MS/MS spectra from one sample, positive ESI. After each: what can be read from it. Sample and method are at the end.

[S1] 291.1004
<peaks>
55.0548   0.030,
70.0654   0.077 = C4H8N+,
72.0810   0.329 = C4H10N+,
84.0444   0.061 = C4H6NO+,
84.0809   0.132 = C5H10N+,
85.0285   0.127 = C4H5O2+,
86.0965   0.272 = C5H12N+,
87.0995   0.049,
88.0394   0.037,
100.0215   0.194 = C4H6NS+,
110.0714   0.068,
118.0862   0.203 = C5H12NO2+,
129.1022   0.123 = C6H13N2O+,
132.1018   0.031,
143.9937   0.048 = C4H2NO5+,
146.0270   0.229 = C5H8NO2S+,
158.0635   0.281 = C7H12NOS+,
199.0899   0.534 = C9H15N2OS+ loss of C2H4O4,
200.0929   0.032,
227.0852   0.036,
245.0953   1.000 = C10H17N2O3S+ loss of CH2O2,
246.0987   0.067,
250.9967   0.032,
291.1004   0.158 = C11H19N2O5S+ (precursor)
</peaks>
Likely formula C11H18N2O5S ([M+H]+, ion C11H19N2O5S+). Class: Carboxylic acids and derivatives. Retention 112 s.
Structure candidates for C11H18N2O5S [M+H]+, most likely first: CC(C)C(NC(=O)C1CSCC(C(=O)O)N1)C(=O)O (in silico) 19%; none of these 81%

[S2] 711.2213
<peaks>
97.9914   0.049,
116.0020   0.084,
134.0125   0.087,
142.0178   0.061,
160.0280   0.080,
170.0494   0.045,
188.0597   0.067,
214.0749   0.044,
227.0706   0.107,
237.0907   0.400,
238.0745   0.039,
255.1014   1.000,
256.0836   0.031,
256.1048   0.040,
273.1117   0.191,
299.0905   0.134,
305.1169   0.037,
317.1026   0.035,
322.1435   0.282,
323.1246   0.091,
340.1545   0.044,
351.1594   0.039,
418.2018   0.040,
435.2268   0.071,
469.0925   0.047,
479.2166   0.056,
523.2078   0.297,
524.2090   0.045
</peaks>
Not annotated. Retention 107 s.

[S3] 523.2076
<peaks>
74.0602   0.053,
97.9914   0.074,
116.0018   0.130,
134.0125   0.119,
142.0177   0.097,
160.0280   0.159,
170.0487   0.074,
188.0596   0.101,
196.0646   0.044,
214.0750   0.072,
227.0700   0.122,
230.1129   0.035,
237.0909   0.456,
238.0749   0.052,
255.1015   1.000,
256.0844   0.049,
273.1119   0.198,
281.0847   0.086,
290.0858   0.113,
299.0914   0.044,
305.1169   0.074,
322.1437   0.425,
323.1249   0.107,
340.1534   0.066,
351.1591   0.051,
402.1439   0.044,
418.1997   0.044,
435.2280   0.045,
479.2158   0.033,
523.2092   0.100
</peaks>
Not annotated. Retention 106 s.

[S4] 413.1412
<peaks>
70.0655   0.037,
120.0655   0.175 = C4H10NO3+ (*NC(C(=O)O)C(C)O),
136.0617   1.000 = C5H6N5+ protonated adenine,
162.0410   0.835 = C6H4N5O+,
281.0988   0.700 = C10H13N6O4+ (*n1cnc2c(NC(=O)NC(C(=O)O)C(C)O)ncnc21),
282.1013   0.042
</peaks>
[M+H]+ of N6-Threonylcarbamoyladenosine (C15H20N6O8); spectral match. OC(C)C(NC(=O)Nc1ncnc2c1ncn2C1OC(CO)C(O)C1O)C(=O)O. Belongs to Purine nucleosides. Retention 105 s.

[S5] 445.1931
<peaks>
60.0448   0.305 = C2H6NO+,
69.0703   0.045 = C5H9+,
70.0654   0.237 = C4H8N+,
72.0811   0.132 = C4H10N+,
74.0604   0.035,
84.0445   0.144 = C4H6NO+,
84.0809   0.113 = C5H10N+,
86.0965   1.000 = C5H12N+,
87.0556   0.032,
88.0393   0.042 = C3H6NO2+,
105.0657   0.060 = C3H9N2O2+,
110.0715   0.039,
114.0663   0.095 = C4H8N3O+,
120.0809   0.036,
129.0658   0.036,
129.1023   0.143 = C6H13N2O+,
130.0499   0.039,
132.1019   0.370 = C6H14NO2+,
136.0758   0.051 = C8H10NO+,
155.1178   0.078 = C8H15N2O+,
167.0454   0.047 = C7H7N2O3+,
173.1287   0.249 = C8H17N2O2+,
181.0610   0.073 = C8H9N2O3+,
201.1234   0.081 = C9H17N2O3+,
215.1384   0.059 = C10H19N2O3+,
216.0991   0.077,
216.1426   0.054,
219.1342   0.235 = C9H19N2O4+,
227.0666   0.057 = C9H11N2O5+,
268.0934   0.043 = C11H14N3O5+,
296.0877   0.043 = C12H14N3O6+,
313.1145   0.035,
314.0978   0.031,
363.1669   0.045 = C17H23N4O5+ loss of CH6O4,
381.1775   0.257 = C17H25N4O6+ loss of CH2O2 + H2O,
382.1801   0.036
</peaks>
Likely formula C18H28N4O9 ([M+H]+, ion C18H29N4O9+). Class: Polypeptides. Retention 120 s.
Structure candidates for C18H28N4O9 [M+H]+, most likely first: CCC(C)C(NC(=O)C(CO)NC(=O)C(CC(=O)O)NC(=O)C1CCC(=O)N1)C(=O)O (in silico) 16%; none of these 84%

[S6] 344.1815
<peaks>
56.0499   0.078 = C3H6N+,
70.0655   0.126 = C4H8N+,
72.0810   0.042 = C4H10N+,
74.0603   0.390 = C3H8NO+,
84.0445   0.181 = C4H6NO+,
86.0965   0.621 = C5H12N+,
102.0550   0.322 = C4H8NO2+,
116.0021   0.036,
116.0706   0.378 = C5H10NO2+,
120.0655   1.000 = C4H10NO3+,
129.0661   0.056 = C5H9N2O2+,
129.1021   0.032,
130.0497   0.032,
141.0658   0.052 = C6H9N2O2+,
147.0440   0.080 = C9H7O2+,
165.0549   0.062 = C9H9O3+,
197.1284   0.380 = C10H17N2O2+,
200.1391   0.040 = C9H18N3O2+,
201.1232   0.159 = C9H17N2O3+,
206.0492   0.033,
215.1397   0.047 = C10H19N2O3+,
225.1237   0.060 = C11H17N2O3+,
259.0750   0.144,
277.0855   0.060,
326.1710   0.191 = C15H24N3O5+ loss of H2O
</peaks>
Composition C15H26N3O6+; not identified further. Retention 98 s.

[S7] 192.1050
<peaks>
61.0110   0.275 = C2H5S+,
69.0701   1.000 = C5H9+,
73.0650   0.170 = C4H9O+,
87.0263   0.073 = C4H7S+,
91.0542   0.040,
97.0647   0.274 = C6H9O+ loss of C2H9NOS,
115.0753   0.665 = C6H11O2+ loss of C2H7NS,
129.0367   0.031,
175.0786   0.962 = C8H15O2S+ loss of NH3,
176.0820   0.032
</peaks>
Composition C8H18NO2S+; not identified further. Retention 96 s.

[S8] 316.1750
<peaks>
60.0812   0.217 = C3H10N+,
70.0655   0.067 = C4H8N+,
72.0810   0.416 = C4H10N+,
81.0699   0.046 = C6H9+,
84.0444   0.036,
84.0809   0.084 = C5H10N+,
85.0285   0.881 = C4H5O2+,
86.0318   0.033,
86.0965   0.166 = C5H12N+,
109.0648   0.282 = C7H9O+,
116.0704   0.043 = C5H10NO2+,
120.0808   0.044 = C8H10N+,
127.0755   0.048 = C7H11O2+,
129.1023   0.071,
137.0598   1.000 = C8H9O2+,
138.0632   0.033,
144.1021   0.070 = C7H14NO2+,
155.0701   0.095 = C8H11O3+,
171.1491   0.301,
173.0808   0.048 = C8H13O4+,
173.1286   0.030,
199.1441   0.149,
199.1801   0.030,
208.0275   0.061,
211.0967   0.167 = C11H15O4+,
226.0396   0.057,
239.0911   0.036,
252.0182   0.034,
257.1017   0.165 = C12H17O6+ loss of C3H9N,
270.0280   0.089,
316.1754   0.897 = C15H26NO6+ (precursor)
</peaks>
[M+H]+ of CAR 8:2;O2, C15H25NO6 (rule-based lipid annotation). Only the carbons, unsaturation and extra oxygens of the chain are known. Retention 102 s.

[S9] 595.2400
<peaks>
70.0654   0.110 = C4H8N+,
72.0813   0.070 = C4H10N+,
84.0445   0.793 = C4H6NO+,
84.0808   0.058 = C5H10N+,
87.0553   0.093 = C3H7N2O+,
102.0550   0.851 = C4H8NO2+,
120.0808   1.000 = C8H10N+,
124.0395   0.078,
127.0506   0.070,
129.0669   0.057,
129.1020   0.268 = C6H13N2O+,
130.0496   0.072 = C5H8NO3+,
141.0657   0.594 = C6H9N2O2+,
159.0766   0.762 = C6H11N2O3+,
166.0863   0.600 = C9H12NO2+,
181.0606   0.179 = C8H9N2O3+,
187.0711   0.948 = C7H11N2O4+,
199.0713   0.091 = C8H11N2O4+,
200.0710   0.208,
209.0556   0.230 = C9H9N2O4+,
221.0919   0.176 = C11H13N2O3+,
223.1084   0.058,
226.0816   0.474,
227.0666   0.082,
241.0818   0.077,
244.0930   0.304 = C15H12F2N+,
245.0926   0.051,
246.0758   0.214 = C13H12NO4+,
263.1038   0.224,
280.1290   0.240,
328.1288   0.091,
334.1410   0.060,
355.1246   0.052,
374.1352   0.057,
379.6619   0.058,
413.1302   0.054
</peaks>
Best formula C33H33F3N2O5 as [M+H]+; not identified further. Retention 101 s.

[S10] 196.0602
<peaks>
108.0443   0.071 = C6H6NO+ loss of C3H4O3,
110.0600   0.031,
136.0392   0.605 = C7H6NO2+ loss of C2H4O2,
152.0706   0.064 = C8H10NO2+ loss of CO2,
154.0498   0.066 = C7H8NO3+ loss of C2H2O,
178.0498   1.000 = C9H8NO3+ loss of H2O,
179.0533   0.052,
196.0603   0.696 = C9H10NO4+ (precursor)
</peaks>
Likely formula C9H9NO4 ([M+H]+, ion C9H10NO4+). Retention 107 s.

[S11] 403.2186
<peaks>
70.0654   0.036,
72.0810   0.327 = C4H10N+,
84.0444   0.119 = C4H6NO+,
102.0549   0.214 = C4H8NO2+,
118.0862   0.156 = C5H12NO2+,
129.1022   1.000 = C6H13N2O+,
140.0682   0.057,
157.0972   0.443 = C7H13N2O2+,
183.1128   0.406 = C9H15N2O2+,
211.1078   0.039,
229.1183   0.659 = C10H17N2O4+,
230.1218   0.045,
247.1287   0.085 = C10H19N2O5+,
286.1392   0.074 = C12H20N3O5+
</peaks>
Likely formula C17H30N4O7 ([M+H]+, ion C17H31N4O7+). Class: Polypeptides. Retention 100 s.
Structure candidates for C17H30N4O7 [M+H]+, most likely first: CC(C)C(NC(=O)C(CCC(=O)O)NC(=O)C(NC(=O)CN)C(C)C)C(=O)O (in silico) 17%; none of these 83%

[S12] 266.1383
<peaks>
60.0812   0.057 = C3H10N+ protonated trimethylamine,
72.0810   0.055,
85.0285   1.000 = C4H5O2+ acylcarnitine marker,
105.0335   0.068 = C7H5O+ benzoyl,
130.0499   0.080,
207.0652   0.182 = C11H11O4+ (*CC(CC(=O)O)OC(=O)c1ccccc1),
266.1385   0.280 = C14H20NO4+ (precursor)
</peaks>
[M]+, C14H20NO4, C[N+](C)(C)CC(CC(=O)O)OC(=O)c1ccccc1, Benzoyl-carnitine [level 2] Isomers are not excluded. Belongs to Benzenoids > Benzene and substituted derivatives. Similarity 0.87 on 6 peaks. Retention 115 s.

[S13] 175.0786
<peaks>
61.0111   0.227 = C2H5S+,
69.0702   1.000 = C5H9+,
73.0650   0.169 = C4H9O+,
87.0264   0.043 = C4H7S+ loss of C4H8O2,
97.0648   0.132 = C6H9O+ loss of C2H6OS,
115.0753   0.136 = C6H11O2+ loss of C2H4S
</peaks>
Composition C8H15O2S+; not identified further. Retention 98 s.

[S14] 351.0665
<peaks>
54.0344   0.035,
69.0702   0.138 = C5H9+,
70.0654   0.385 = C4H8N+,
72.0811   0.203 = C4H10N+,
74.0603   0.034,
84.0446   0.114 = C4H6NO+,
84.0808   0.167 = C5H10N+,
86.0965   0.539 = C5H12N+,
88.0395   0.042 = C3H6NO2+,
110.0716   0.104,
120.0809   0.047 = C8H10N+,
122.0964   0.756 = C8H12N+,
129.1025   0.094,
132.1014   0.039,
173.1284   0.104,
203.1026   0.123,
220.0449   0.226 = C7H10NO7+,
235.0555   0.031,
237.0617   0.030,
238.0554   0.626 = C7H12NO8+,
239.0562   0.031,
261.0717   0.129 = C9H13N2O7+ loss of C2H2O4,
278.0854   0.038,
279.0814   1.000 = C9H15N2O8+ loss of C2O3,
280.0838   0.039,
305.0596   0.104,
323.0714   0.401 = C10H15N2O10+ loss of CO,
324.0716   0.032
</peaks>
Best formula C11H14N2O11 as [M+H]+; not identified further. Retention 104 s.

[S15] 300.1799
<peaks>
60.0812   0.195 = C3H10N+,
69.0702   0.321 = C5H9+,
70.0653   0.046 = C4H8N+,
72.0810   0.034 = C4H10N+,
79.0543   0.037 = C6H7+,
84.0445   0.038 = C4H6NO+,
84.0808   0.038 = C5H10N+,
85.0285   0.834 = C4H5O2+,
86.0965   0.238 = C5H12N+,
93.0699   0.222 = C7H9+,
97.0648   0.402 = C6H9O+,
120.0808   0.044 = C8H10N+,
121.0647   0.053 = C8H9O+,
129.1022   0.037,
132.1019   0.088 = C6H14NO2+,
139.0753   0.201 = C8H11O2+,
144.1019   0.056 = C7H14NO2+,
173.0444   0.041 = C7H9O5+,
223.0966   0.200 = C12H15O4+ loss of C3H11NO,
232.1179   0.089 = C10H18NO5+ loss of C5H8,
241.1069   0.045 = C12H17O5+ loss of C3H9N,
300.1800   1.000 = C15H26NO5+ (precursor)
</peaks>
Lipid: CAR 8:2;O (C15H25NO5, [M+H]+). Only the carbons, unsaturation and extra oxygens of the chain are known. Retention 121 s.

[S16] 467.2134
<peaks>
56.0499   0.111 = C3H6N+,
58.0656   0.116 = C3H8N+,
70.0654   0.196 = C4H8N+,
71.0688   0.044,
72.0811   0.105 = C4H10N+,
74.0603   0.856 = C3H8NO+,
84.0445   0.212 = C4H6NO+,
84.0809   0.090 = C5H10N+,
86.0967   0.089 = C5H12N+,
102.0550   0.403 = C4H8NO2+,
120.0808   0.442 = C8H10N+,
129.1020   0.155 = C6H13N2O+,
136.0752   0.067 = C8H10NO+,
155.0815   0.275 = C7H11N2O2+,
166.0864   0.958 = C9H12NO2+,
173.0921   0.728 = C7H13N2O3+,
201.0870   0.839 = C8H13N2O4+,
203.1180   0.067 = C12H15N2O+,
213.0867   0.114 = C9H13N2O4+,
221.1287   0.112 = C12H17N2O2+,
249.1236   0.384 = C13H17N2O3+,
267.1336   1.000 = C13H19N2O4+,
268.1372   0.090,
302.1337   0.190 = C12H20N3O6+,
360.1542   0.126 = C18H22N3O5+,
449.2038   0.120 = C21H29N4O7+ loss of H2O
</peaks>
Likely formula C21H30N4O8 ([M+H]+, ion C21H31N4O8+). Class: Polypeptides. Retention 113 s.
Structure candidates for C21H30N4O8 [M+H]+, most likely first: CC(N)C(=O)NC(CCC(=O)O)C(=O)NC(C(=O)NC(Cc1ccccc1)C(=O)O)C(C)O 46%; none of these 54%

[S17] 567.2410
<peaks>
60.0448   0.077 = C2H6NO+,
88.0393   0.096 = C3H6NO2+,
99.0552   0.086 = C4H7N2O+,
113.0708   0.051 = C5H9N2O+,
120.0807   0.252 = C8H10N+,
129.0657   0.057 = C5H9N2O2+,
131.0814   0.183 = C5H11N2O2+,
141.0657   0.137 = C6H9N2O2+,
145.0606   0.147 = C5H9N2O3+,
153.0659   0.080 = C7H9N2O2+,
159.0764   1.000 = C6H11N2O3+,
166.0863   0.471 = C9H12NO2+,
170.0924   0.103 = C7H12N3O2+,
185.0920   0.100 = C8H13N2O3+,
187.0713   0.982 = C7H11N2O4+,
198.0872   0.397 = C8H12N3O3+,
213.0868   0.092 = C9H13N2O4+,
216.0977   0.108 = C8H14N3O4+,
226.0821   0.113 = C9H12N3O4+,
237.1232   0.169 = C12H17N2O3+,
244.0926   0.381 = C9H14N3O5+,
256.0930   0.055 = C10H14N3O5+,
269.1236   0.049,
286.1022   0.090,
295.1032   0.073,
297.1192   0.077,
303.1290   0.057,
313.1136   0.353,
331.1242   0.223 = C12H19N4O7+,
338.1451   0.052,
339.1291   0.062,
356.1567   0.082 = C14H22N5O6+,
363.1667   0.057 = C17H23N4O5+,
366.1403   0.052,
384.1514   0.293 = C15H22N5O7+,
402.1619   0.119 = C15H24N5O8+
</peaks>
Likely formula C24H34N6O10 ([M+H]+, ion C24H35N6O10+). Class: Polypeptides. Retention 118 s.

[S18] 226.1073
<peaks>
55.0183   0.068 = C3H3O+,
69.0702   0.215 = C5H9+,
83.0605   0.041,
84.0445   0.499 = C4H6NO+,
97.0648   0.152 = C6H9O+,
102.0549   0.137 = C4H8NO2+,
114.0913   0.228 = C6H12NO+,
130.0499   1.000 = C5H8NO3+ loss of C6H8O,
142.0175   0.103,
160.0281   0.091,
203.0339   0.136,
221.0447   0.050
</peaks>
Composition C11H16NO4+; not identified further. Class: Carboxylic acids and derivatives. Retention 108 s.

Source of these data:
Sample origin: Homo sapiens
Mass spectrometer: Q Exactive
Preparation in this study: Stool (about 30 mg) extracted; C18 reversed-phase LC-MS/MS, positive mode, Q Exactive; 5 µL injection.
Sample: material: feces; method: C18 reversed-phase, positive mode, Q Exactive; clinical group: inflammatory bowel disease
Data set: SEED - Hyperbaric
Repository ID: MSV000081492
